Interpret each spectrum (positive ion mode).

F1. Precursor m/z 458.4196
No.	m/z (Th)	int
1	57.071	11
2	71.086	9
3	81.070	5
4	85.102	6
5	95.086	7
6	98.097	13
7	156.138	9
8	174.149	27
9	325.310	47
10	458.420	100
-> Ion formula C27H56NO4+; adduct and structure open. Likely class: Fatty Acyls. Confidence 0.98. Retention time: 157 s.
Peak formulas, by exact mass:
  458.420 C27H56NO4+ (precursor)
  325.310 C21H41O2+
  174.149 C9H20NO2+
  156.138 C9H18NO+
  98.097 C6H12N+
  95.086 C7H11+
  85.102 C6H13+
  81.070 C6H9+
  71.086 C5H11+
  57.071 C4H9+

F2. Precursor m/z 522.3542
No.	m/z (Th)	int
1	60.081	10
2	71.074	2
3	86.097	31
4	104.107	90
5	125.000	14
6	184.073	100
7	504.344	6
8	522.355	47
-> Fragments are those of a lysophosphatidylcholine. Mass fits LPC 18:1, C26H52NO7P, as [M+H]+. Double-bond position and branching are not determined. Retention time: 101 s.
Peak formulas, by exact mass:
  522.355 C26H53NO7P+ (precursor)
  184.073 C5H15NO4P+
  125.000 C2H6O4P+
  104.107 C5H14NO+
  86.097 C5H12N+
  60.081 C3H10N+

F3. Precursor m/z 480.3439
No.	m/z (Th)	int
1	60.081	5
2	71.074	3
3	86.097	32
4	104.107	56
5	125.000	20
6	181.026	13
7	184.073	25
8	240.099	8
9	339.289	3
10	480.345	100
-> Ion formula C24H51NO6P+; adduct and structure open. Confidence 1.00. Retention time: 109 s.
Peak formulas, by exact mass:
  480.345 C24H51NO6P+ (precursor)
  339.289 C21H39O3+
  240.099 C8H19NO5P+
  184.073 C5H15NO4P+
  181.026 C5H10O5P+
  125.000 C2H6O4P+
  104.107 C5H14NO+
  86.097 C5H12N+
  60.081 C3H10N+

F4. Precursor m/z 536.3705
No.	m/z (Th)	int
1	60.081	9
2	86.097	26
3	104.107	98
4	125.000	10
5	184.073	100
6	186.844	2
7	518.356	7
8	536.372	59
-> Lipid: LPC 19:1 (C27H54NO7P, [M+H]+). The chain is known only by its carbons and double bonds. Retention time: 121 s.
Peak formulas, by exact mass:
  536.372 C27H55NO7P+ (precursor)
  184.073 C5H15NO4P+
  125.000 C2H6O4P+
  104.107 C5H14NO+
  86.097 C5H12N+
  60.081 C3H10N+

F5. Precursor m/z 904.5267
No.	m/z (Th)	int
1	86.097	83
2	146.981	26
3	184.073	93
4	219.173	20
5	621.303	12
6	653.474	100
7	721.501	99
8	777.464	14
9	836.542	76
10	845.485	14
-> Unknown. Retention time: 201 s.

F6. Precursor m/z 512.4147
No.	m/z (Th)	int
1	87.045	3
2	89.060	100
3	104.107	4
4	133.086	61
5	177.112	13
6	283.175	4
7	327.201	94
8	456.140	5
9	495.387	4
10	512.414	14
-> C26H58NO8+; most likely C26H54O8 as [M+NH4]+. No structure assigned. Likely class: Organooxygen compounds. Confidence 0.96. Retention time: 81 s.
Candidates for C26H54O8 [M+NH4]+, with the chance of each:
  0.30 Dodecylheptaglycol, CCCCCCCCCCCCOCCOCCOCCOCCOCCOCCOCCO
  0.05 CCCCCCCCCCC(C)OCCOCCOCCOCCOCCOCCOCCO (in silico)
  0.65 something else
Peak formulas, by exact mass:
  512.414 C26H58NO8+ (precursor)
  327.201 C14H31O8+
  177.112 C8H17O4+
  133.086 C6H13O3+
  89.060 C4H9O2+

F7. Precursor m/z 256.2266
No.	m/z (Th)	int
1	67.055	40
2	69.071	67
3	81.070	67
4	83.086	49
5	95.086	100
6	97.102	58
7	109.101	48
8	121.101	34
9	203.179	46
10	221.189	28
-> Ion formula C15H30NO2+; adduct and structure open. Confidence 1.00. Retention time: 147 s.
Peak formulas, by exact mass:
  203.179 C15H23+
  121.101 C9H13+
  109.101 C8H13+
  97.102 C7H13+
  95.086 C7H11+
  83.086 C6H11+
  81.070 C6H9+
  69.071 C5H9+
  67.055 C5H7+

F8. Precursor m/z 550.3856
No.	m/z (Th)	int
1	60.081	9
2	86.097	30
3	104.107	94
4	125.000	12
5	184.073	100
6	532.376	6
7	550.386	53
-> LPC 20:1, C28H56NO7P, [M+H]+; lysophosphatidylcholine by its class-specific fragments. Retention time: 150 s.
Peak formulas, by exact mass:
  550.386 C28H57NO7P+ (precursor)
  532.376 C28H55NO6P+
  184.073 C5H15NO4P+
  125.000 C2H6O4P+
  104.107 C5H14NO+
  86.097 C5H12N+
  60.081 C3H10N+

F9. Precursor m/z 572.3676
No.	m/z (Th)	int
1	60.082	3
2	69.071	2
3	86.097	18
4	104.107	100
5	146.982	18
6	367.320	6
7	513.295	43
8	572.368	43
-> C28H56NNaO7P+; most likely C28H56NO7P as [M+Na]+. No structure assigned. Likely class: Glycerophospholipids. Confidence 0.99. Retention time: 147 s.
Peak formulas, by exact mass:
  572.368 C28H56NNaO7P+ (precursor)
  513.295 C25H47NaO7P+
  146.982 C2H5NaO4P+
  104.107 C5H14NO+
  86.097 C5H12N+

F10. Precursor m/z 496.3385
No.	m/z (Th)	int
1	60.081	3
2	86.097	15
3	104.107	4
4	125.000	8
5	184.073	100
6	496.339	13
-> LPC 16:0, C24H50NO7P, [M+H]+; lysophosphatidylcholine by its class-specific fragments. The spectrum gives chain length, not branching or attachment site. Retention time: 79 s.
Peak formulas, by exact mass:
  496.339 C24H51NO7P+ (precursor)
  184.073 C5H15NO4P+
  125.000 C2H6O4P+
  104.107 C5H14NO+
  86.097 C5H12N+

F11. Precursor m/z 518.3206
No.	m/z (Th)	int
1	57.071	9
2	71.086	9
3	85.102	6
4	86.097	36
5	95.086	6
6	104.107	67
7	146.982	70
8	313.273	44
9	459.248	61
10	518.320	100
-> C24H50NO7P, seen as [M+Na]+: LPC 16:0. Retention time: 87 s.
Peak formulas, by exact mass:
  518.320 C24H50NNaO7P+ (precursor)
  459.248 C21H41NaO7P+
  313.273 C19H37O3+
  146.982 C2H5NaO4P+
  104.107 C5H14NO+
  95.086 C7H11+
  86.097 C5H12N+
  85.102 C6H13+
  71.086 C5H11+
  57.071 C4H9+

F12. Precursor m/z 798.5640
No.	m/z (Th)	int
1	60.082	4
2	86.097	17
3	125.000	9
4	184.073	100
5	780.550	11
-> [M+H]+ of PC 36:4;O, C44H80NO9P. Confidence 0.97. Retention time: 236 s.
Peak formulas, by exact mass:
  184.073 C5H15NO4P+
  125.000 C2H6O4P+
  86.097 C5H12N+

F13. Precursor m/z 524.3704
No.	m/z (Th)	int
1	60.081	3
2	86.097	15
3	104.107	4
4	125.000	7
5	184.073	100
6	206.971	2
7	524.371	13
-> LPC 18:0, C26H54NO7P, [M+H]+; lysophosphatidylcholine by its class-specific fragments. Retention time: 125 s.
Peak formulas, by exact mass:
  524.371 C26H55NO7P+ (precursor)
  184.073 C5H15NO4P+
  125.000 C2H6O4P+
  86.097 C5H12N+

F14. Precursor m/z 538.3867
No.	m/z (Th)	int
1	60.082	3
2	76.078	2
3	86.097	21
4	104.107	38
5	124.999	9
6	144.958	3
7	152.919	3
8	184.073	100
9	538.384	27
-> [M+H]+ of LPC 19:0, C27H56NO7P (rule-based lipid annotation). Retention time: 165 s.
Peak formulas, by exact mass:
  538.384 C27H57NO7P+ (precursor)
  184.073 C5H15NO4P+
  124.999 C2H6O4P+
  104.107 C5H14NO+
  86.097 C5H12N+

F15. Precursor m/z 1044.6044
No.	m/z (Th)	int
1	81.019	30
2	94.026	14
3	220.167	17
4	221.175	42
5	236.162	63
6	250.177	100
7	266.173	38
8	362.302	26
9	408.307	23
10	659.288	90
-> Unassigned. Retention time: 154 s.

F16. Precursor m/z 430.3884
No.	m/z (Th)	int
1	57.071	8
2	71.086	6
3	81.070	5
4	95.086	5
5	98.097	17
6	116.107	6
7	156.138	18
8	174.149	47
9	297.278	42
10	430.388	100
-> Ion formula C25H52NO4+; adduct and structure open. Likely class: Fatty Acyls. Confidence 1.00. Retention time: 123 s.
Peak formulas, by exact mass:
  430.388 C25H52NO4+ (precursor)
  297.278 C19H37O2+
  174.149 C9H20NO2+
  156.138 C9H18NO+
  116.107 C6H14NO+
  98.097 C6H12N+
  95.086 C7H11+
  81.070 C6H9+
  71.086 C5H11+
  57.071 C4H9+

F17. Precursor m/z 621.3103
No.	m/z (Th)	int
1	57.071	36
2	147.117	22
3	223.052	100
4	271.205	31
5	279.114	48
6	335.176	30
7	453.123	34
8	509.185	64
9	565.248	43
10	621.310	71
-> Level 3: related to the [M+H]+ ion of Bis (2,4-di-tert-butylphenyl) pentaerythritol diphosphite, CC(C)(C)c1ccc(OP2OCC3(CO2)COP(Oc2ccc(C(C)(C)C)cc2C(C)(C)C)OC3)c(C(C)(C)C)c1, with +O (+15.9949 Da). (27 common, 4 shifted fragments) Likely C33H50O7P2, observed as [M+H]+. Treat the relationship as a lead only. Retention time: 236 s.
Peak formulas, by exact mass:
  621.310 C33H51O7P2+ (precursor)
  509.185 C25H35O7P2+
  453.123 C21H27O7P2+
  335.176 C12H33O6P2+
  271.205 C19H27O+
  223.052 C11H12O3P+
  147.117 C11H15+
  57.071 C4H9+

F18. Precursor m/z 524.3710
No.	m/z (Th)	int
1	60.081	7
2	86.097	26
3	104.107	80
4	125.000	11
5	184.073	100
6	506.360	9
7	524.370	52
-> [M+H]+ of LPC 18:0, C26H54NO7P (rule-based lipid annotation). Branching and the place of the chain on the backbone are not determined. Retention time: 166 s.
Peak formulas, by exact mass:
  524.370 C26H55NO7P+ (precursor)
  184.073 C5H15NO4P+
  125.000 C2H6O4P+
  104.107 C5H14NO+
  86.097 C5H12N+
  60.081 C3H10N+

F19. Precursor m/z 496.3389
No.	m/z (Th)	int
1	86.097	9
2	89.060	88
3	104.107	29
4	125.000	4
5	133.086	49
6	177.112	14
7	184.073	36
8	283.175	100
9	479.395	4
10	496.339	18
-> LPC 16:0, C24H50NO7P, [M+H]+; lysophosphatidylcholine by its class-specific fragments. The spectrum gives chain length, not branching or attachment site. Retention time: 120 s.
Peak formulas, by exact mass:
  496.339 C24H51NO7P+ (precursor)
  184.073 C5H15NO4P+
  104.107 C5H14NO+
  86.097 C5H12N+

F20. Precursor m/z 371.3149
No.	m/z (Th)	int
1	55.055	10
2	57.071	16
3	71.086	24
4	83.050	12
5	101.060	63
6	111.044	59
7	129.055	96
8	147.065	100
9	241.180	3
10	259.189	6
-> C22H42O4, seen as [M+H]+. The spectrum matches Di(2-ethylhexyl) adipate, CCCCC(CC)COC(=O)CCCCC(=O)OCC(CC)CCCC (MSI level 2). Stereochemistry is not determined. Retention time: 215 s.
Peak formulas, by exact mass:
  241.180 C14H25O3+ from *C(=O)CCCCC(=O)OCC(CC)CCCC
  147.065 C6H11O4+
  129.055 C6H9O3+
  111.044 C6H7O2+
  101.060 C5H9O2+
  83.050 C5H7O+
  71.086 C5H11+
  57.071 C4H9+ from *CCCC
  55.055 C4H7+

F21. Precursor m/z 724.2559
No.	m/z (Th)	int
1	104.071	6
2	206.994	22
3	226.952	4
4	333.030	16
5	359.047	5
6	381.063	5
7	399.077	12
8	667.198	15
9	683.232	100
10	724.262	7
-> Unassigned. Retention time: 210 s.

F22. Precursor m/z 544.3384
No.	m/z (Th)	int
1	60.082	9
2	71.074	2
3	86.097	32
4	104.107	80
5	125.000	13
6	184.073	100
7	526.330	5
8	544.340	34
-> Level 3: LPC 20:4 | C28H50NO7P | [M+H]+. Retention time: 71 s.
Peak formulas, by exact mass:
  544.340 C28H51NO7P+ (precursor)
  526.330 C28H49NO6P+
  184.073 C5H15NO4P+
  125.000 C2H6O4P+
  104.107 C5H14NO+
  86.097 C5H12N+
  60.082 C3H10N+

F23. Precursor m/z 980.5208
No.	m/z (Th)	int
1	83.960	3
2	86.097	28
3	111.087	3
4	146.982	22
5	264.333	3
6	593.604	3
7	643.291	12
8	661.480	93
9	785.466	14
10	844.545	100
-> Not annotated. Retention time: 289 s.

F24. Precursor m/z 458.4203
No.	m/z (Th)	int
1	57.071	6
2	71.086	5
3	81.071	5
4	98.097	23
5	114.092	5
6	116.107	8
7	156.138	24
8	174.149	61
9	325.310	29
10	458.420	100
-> Ion formula C27H56NO4+; adduct and structure open. Likely class: Fatty Acyls. Confidence 0.99. Retention time: 184 s.
Peak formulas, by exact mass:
  458.420 C27H56NO4+ (precursor)
  325.310 C21H41O2+
  174.149 C9H20NO2+
  156.138 C9H18NO+
  116.107 C6H14NO+
  114.092 C6H12NO+
  98.097 C6H12N+
  81.071 C6H9+
  71.086 C5H11+
  57.071 C4H9+

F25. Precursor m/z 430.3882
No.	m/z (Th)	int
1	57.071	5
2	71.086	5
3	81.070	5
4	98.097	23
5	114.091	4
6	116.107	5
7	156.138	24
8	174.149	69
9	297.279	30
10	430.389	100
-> Ion formula C25H52NO4+; adduct and structure open. Likely class: Fatty Acyls. Confidence 0.99. Retention time: 147 s.
Peak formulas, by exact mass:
  430.389 C25H52NO4+ (precursor)
  297.279 C19H37O2+
  174.149 C9H20NO2+
  156.138 C9H18NO+
  116.107 C6H14NO+
  114.091 C6H12NO+
  98.097 C6H12N+
  81.070 C6H9+
  71.086 C5H11+
  57.071 C4H9+

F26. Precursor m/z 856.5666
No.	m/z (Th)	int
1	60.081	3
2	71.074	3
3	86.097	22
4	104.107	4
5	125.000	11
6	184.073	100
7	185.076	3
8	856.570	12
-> No annotation. Retention time: 197 s.

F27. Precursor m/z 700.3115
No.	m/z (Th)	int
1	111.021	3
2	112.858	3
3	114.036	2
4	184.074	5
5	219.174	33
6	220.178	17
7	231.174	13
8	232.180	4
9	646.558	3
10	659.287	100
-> Unknown. Retention time: 94 s.

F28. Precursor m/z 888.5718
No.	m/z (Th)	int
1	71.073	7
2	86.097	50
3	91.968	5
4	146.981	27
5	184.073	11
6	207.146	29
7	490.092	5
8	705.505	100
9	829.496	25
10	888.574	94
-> No confident match or formula. Retention time: 291 s.

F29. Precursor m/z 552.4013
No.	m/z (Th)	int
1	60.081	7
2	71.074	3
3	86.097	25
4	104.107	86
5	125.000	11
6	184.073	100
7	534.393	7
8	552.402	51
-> Fragments are those of a lysophosphatidylcholine. Mass fits LPC 20:0, C28H58NO7P, as [M+H]+. The spectrum gives chain length, not branching or attachment site. Retention time: 215 s.
Peak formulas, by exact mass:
  552.402 C28H59NO7P+ (precursor)
  534.393 C28H57NO6P+
  184.073 C5H15NO4P+
  125.000 C2H6O4P+
  104.107 C5H14NO+
  86.097 C5H12N+
  60.081 C3H10N+

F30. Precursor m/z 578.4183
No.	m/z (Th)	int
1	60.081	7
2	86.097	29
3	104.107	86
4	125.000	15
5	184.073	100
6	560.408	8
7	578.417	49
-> [M+H]+ of LPC 22:1, C30H60NO7P (rule-based lipid annotation). Retention time: 213 s.
Peak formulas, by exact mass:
  578.417 C30H61NO7P+ (precursor)
  560.408 C30H59NO6P+
  184.073 C5H15NO4P+
  125.000 C2H6O4P+
  104.107 C5H14NO+
  86.097 C5H12N+
  60.081 C3H10N+

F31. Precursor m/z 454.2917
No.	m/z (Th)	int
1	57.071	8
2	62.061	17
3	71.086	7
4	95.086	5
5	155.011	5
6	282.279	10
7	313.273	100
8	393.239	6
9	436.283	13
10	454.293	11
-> LPE 16:0, C21H44NO7P, [M+H]+; lysophosphatidylethanolamine by its class-specific fragments. The spectrum gives chain length, not branching or attachment site. Retention time: 102 s.
Peak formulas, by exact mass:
  454.293 C21H45NO7P+ (precursor)
  436.283 C21H43NO6P+
  313.273 C19H37O3+
  282.279 C18H36NO+
  155.011 C3H8O5P+
  95.086 C7H11+
  71.086 C5H11+
  62.061 C2H8NO+
  57.071 C4H9+

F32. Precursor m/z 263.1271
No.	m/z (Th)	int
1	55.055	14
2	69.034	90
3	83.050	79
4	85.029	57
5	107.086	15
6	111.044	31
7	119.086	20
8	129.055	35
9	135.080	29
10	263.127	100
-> Ion formula C15H19O4+; adduct and structure open. Confidence 0.97. Retention time: 83 s.
Peak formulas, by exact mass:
  263.127 C15H19O4+ (precursor)
  135.080 C9H11O+
  129.055 C6H9O3+
  119.086 C9H11+
  111.044 C6H7O2+
  107.086 C8H11+
  85.029 C4H5O2+
  83.050 C5H7O+
  69.034 C4H5O+
  55.055 C4H7+

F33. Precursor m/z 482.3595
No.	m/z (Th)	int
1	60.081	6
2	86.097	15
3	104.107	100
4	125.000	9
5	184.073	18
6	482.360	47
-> Lipid LPC O-16:0 (C24H52NO6P, [M+H]+), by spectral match. Branching and the place of the chain on the backbone are not determined. Retention time: 115 s.
Peak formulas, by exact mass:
  482.360 C24H53NO6P+ (precursor)
  184.073 C5H15NO4P+
  125.000 C2H6O4P+
  104.107 C5H14NO+
  86.097 C5H12N+
  60.081 C3H10N+

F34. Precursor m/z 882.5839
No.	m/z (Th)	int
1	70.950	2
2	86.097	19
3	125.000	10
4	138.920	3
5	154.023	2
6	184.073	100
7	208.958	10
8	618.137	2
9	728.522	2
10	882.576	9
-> Unknown. Retention time: 222 s.

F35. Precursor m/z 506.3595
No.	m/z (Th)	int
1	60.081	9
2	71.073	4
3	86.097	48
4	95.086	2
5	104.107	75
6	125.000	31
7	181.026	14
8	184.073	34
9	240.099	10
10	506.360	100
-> C26H53NO6P+; most likely C26H52NO6P as [M+H]+. No structure assigned. Confidence 0.94. Retention time: 112 s.
Peak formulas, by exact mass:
  506.360 C26H53NO6P+ (precursor)
  184.073 C5H15NO4P+
  181.026 C5H10O5P+
  125.000 C2H6O4P+
  104.107 C5H14NO+
  86.097 C5H12N+
  60.081 C3H10N+

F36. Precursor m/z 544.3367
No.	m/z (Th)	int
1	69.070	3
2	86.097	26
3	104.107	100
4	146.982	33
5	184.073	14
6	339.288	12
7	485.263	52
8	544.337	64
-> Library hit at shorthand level: LPC 18:1 | C26H52NO7P | [M+Na]+. Retention time: 96 s.
Peak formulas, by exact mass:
  544.337 C26H52NNaO7P+ (precursor)
  485.263 C23H43NaO7P+
  339.288 C19H40NaO3+
  146.982 C2H5NaO4P+
  104.107 C5H14NO+
  86.097 C5H12N+

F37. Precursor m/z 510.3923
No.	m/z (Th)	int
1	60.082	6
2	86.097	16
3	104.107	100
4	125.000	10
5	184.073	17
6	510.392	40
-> LPC O-18:0, C26H56NO6P, [M+H]+ (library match). Compound class: ether lysophosphatidylcholine. Retention time: 174 s.
Peak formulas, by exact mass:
  510.392 C26H57NO6P+ (precursor)
  184.073 C5H15NO4P+
  125.000 C2H6O4P+
  104.107 C5H14NO+
  86.097 C5H12N+
  60.082 C3H10N+

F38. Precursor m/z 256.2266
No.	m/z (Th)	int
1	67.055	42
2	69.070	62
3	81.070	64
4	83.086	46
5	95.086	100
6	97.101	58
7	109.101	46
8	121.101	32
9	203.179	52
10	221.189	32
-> Ion formula C15H30NO2+; adduct and structure open. Confidence 1.00. Retention time: 197 s.
Peak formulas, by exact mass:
  203.179 C15H23+
  121.101 C9H13+
  109.101 C8H13+
  97.101 C7H13+
  95.086 C7H11+
  83.086 C6H11+
  81.070 C6H9+
  69.070 C5H9+
  67.055 C5H7+

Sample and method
Organism or sample type: Homo sapiens
Instrument: Q-Exactive HF
Sample: time: after training; treatment: after mindfulness training
Data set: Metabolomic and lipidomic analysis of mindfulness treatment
